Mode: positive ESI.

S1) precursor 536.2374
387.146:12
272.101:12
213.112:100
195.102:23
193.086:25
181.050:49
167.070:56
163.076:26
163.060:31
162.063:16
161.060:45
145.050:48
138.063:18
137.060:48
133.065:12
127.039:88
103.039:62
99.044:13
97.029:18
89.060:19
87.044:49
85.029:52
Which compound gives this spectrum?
Ion C23H38NO13+, likely [M+NH4]+ of C23H34O13; structure open. Estimated probability 0.91. Elutes at 116 s.
Annotated peaks: 85.029: C4H5O2+ | 87.044: C4H7O2+ | 89.060: C4H9O2+ | 97.029: C5H5O2+ | 99.044: C5H7O2+ | 103.039: C4H7O3+ | 127.039: C6H7O3+ | 133.065: C9H9O+ | 137.060: C8H9O2+ | 145.050: C6H9O4+ | 161.060: C10H9O2+ | 163.060: C6H11O5+ | 163.076: C10H11O2+ | 167.070: C9H11O3+ | 181.050: C9H9O4+ | 193.086: C11H13O3+ | 195.102: C11H15O3+ | 213.112: C11H17O4+ | 387.146: C21H23O7+

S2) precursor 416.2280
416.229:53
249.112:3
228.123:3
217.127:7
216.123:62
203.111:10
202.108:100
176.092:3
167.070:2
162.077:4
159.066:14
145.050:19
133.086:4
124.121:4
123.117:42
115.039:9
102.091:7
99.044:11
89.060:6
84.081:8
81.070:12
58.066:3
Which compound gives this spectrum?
Ion C20H34NO8+, likely [M+H]+ of C20H33NO8; structure open. Estimated probability 0.95. Elutes at 116 s.
Annotated peaks: 81.070: C6H9+ | 84.081: C5H10N+ | 89.060: C4H9O2+ | 99.044: C5H7O2+ | 102.091: C5H12NO+ | 115.039: C5H7O3+ | 123.117: C9H15+ | 133.086: C6H13O3+ | 145.050: C6H9O4+ | 159.066: C7H11O4+ | 162.077: C6H12NO4+ | 202.108: C9H16NO4+ | 216.123: C10H18NO4+ | 416.229: C20H34NO8+ (precursor)

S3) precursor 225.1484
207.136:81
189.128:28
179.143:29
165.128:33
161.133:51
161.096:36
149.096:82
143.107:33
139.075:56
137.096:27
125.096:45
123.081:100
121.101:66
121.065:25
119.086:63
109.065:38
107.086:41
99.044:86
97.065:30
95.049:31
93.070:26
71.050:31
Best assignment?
Ion C13H21O3+, likely [M+H]+ of C13H20O3; structure open. Estimated probability 0.90. Elutes at 117 s.
Annotated peaks: 71.050: C4H7O+ | 93.070: C7H9+ | 95.049: C6H7O+ | 97.065: C6H9O+ | 99.044: C5H7O2+ | 107.086: C8H11+ | 109.065: C7H9O+ | 119.086: C9H11+ | 121.065: C8H9O+ | 137.096: C9H13O+ | 139.075: C8H11O2+ | 143.107: C8H15O2+ | 149.096: C10H13O+ | 161.096: C11H13O+ | 161.133: C12H17+ | 165.128: C11H17O+ | 179.143: C12H19O+ | 189.128: C13H17O+

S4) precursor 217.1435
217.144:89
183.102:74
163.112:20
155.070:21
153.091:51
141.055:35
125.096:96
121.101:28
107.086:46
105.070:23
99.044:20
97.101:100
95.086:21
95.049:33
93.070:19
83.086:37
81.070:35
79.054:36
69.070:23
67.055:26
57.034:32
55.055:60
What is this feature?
Composition C11H21O4+; not identified further. Estimated probability 1.00. Elutes at 117 s.
Annotated peaks: 55.055: C4H7+ | 57.034: C3H5O+ | 67.055: C5H7+ | 69.070: C5H9+ | 79.054: C6H7+ | 81.070: C6H9+ | 83.086: C6H11+ | 93.070: C7H9+ | 95.049: C6H7O+ | 95.086: C7H11+ | 97.101: C7H13+ | 99.044: C5H7O2+ | 105.070: C8H9+ | 107.086: C8H11+ | 153.091: C9H13O2+ | 155.070: C8H11O3+ | 163.112: C11H15O+ | 183.102: C10H15O3+ | 217.144: C11H21O4+ (precursor)

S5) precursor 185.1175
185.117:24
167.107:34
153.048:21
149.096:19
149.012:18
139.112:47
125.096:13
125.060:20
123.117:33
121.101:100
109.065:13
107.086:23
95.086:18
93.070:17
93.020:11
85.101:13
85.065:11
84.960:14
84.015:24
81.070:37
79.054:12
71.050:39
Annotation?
Composition C10H17O3+; not identified further. Estimated probability 1.00. Elutes at 117 s.
Annotated peaks: 71.050: C4H7O+ | 79.054: C6H7+ | 81.070: C6H9+ | 85.065: C5H9O+ | 85.101: C6H13+ | 93.070: C7H9+ | 95.086: C7H11+ | 107.086: C8H11+ | 109.065: C7H9O+ | 123.117: C9H15+ | 125.060: C7H9O2+ | 139.112: C9H15O+ | 149.096: C10H13O+ | 167.107: C10H15O2+ | 185.117: C10H17O3+ (precursor)

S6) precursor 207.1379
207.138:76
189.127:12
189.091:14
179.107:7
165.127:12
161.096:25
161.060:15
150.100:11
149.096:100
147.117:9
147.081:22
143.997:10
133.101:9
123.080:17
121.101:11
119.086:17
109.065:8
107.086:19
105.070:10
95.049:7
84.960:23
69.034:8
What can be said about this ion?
Composition C13H19O2+; not identified further. Possibly formed in the source. Estimated probability 1.00. Elutes at 117 s.
Annotated peaks: 69.034: C4H5O+ | 95.049: C6H7O+ | 105.070: C8H9+ | 107.086: C8H11+ | 109.065: C7H9O+ | 119.086: C9H11+ | 133.101: C10H13+ | 147.081: C10H11O+ | 147.117: C11H15+ | 149.096: C10H13O+ | 161.096: C11H13O+ | 165.127: C11H17O+ | 179.107: C11H15O2+ | 189.127: C13H17O+ | 207.138: C13H19O2+ (precursor)

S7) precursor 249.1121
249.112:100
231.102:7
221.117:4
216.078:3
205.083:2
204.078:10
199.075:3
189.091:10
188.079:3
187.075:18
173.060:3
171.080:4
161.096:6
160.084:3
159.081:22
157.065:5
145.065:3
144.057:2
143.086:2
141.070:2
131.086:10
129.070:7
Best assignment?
Composition C14H17O4+; not identified further. Estimated probability 1.00. Elutes at 120 s.
Annotated peaks: 129.070: C10H9+ | 131.086: C10H11+ | 141.070: C11H9+ | 143.086: C11H11+ | 144.057: C10H8O+• | 145.065: C10H9O+ | 157.065: C11H9O+ | 159.081: C11H11O+ | 161.096: C11H13O+ | 171.080: C12H11O+ | 173.060: C11H9O2+ | 187.075: C12H11O2+ | 189.091: C12H13O2+ | 199.075: C13H11O2+ | 204.078: C12H12O3+• | 216.078: C13H12O3+• | 221.117: C13H17O3+ | 231.102: C14H15O3+ | 249.112: C14H17O4+ (precursor)

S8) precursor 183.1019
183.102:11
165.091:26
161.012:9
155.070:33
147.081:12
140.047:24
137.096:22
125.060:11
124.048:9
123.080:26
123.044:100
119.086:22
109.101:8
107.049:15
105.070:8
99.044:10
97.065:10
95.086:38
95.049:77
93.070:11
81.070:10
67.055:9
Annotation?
Composition C10H15O3+; not identified further. Estimated probability 1.00. Elutes at 120 s.
Annotated peaks: 67.055: C5H7+ | 81.070: C6H9+ | 93.070: C7H9+ | 95.049: C6H7O+ | 95.086: C7H11+ | 97.065: C6H9O+ | 99.044: C5H7O2+ | 105.070: C8H9+ | 107.049: C7H7O+ | 109.101: C8H13+ | 119.086: C9H11+ | 123.044: C7H7O2+ | 125.060: C7H9O2+ | 137.096: C9H13O+ | 140.047: C7H8O3+• | 147.081: C10H11O+ | 155.070: C8H11O3+ | 165.091: C10H13O2+ | 183.102: C10H15O3+ (precursor)

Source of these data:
Organism or sample type: Homo sapiens
Instrument: Q Exactive
This injection: extract: ethanol-water (9:1); method: C18 reverse phase, positive ESI, Q Exactive; material: arm skin swab
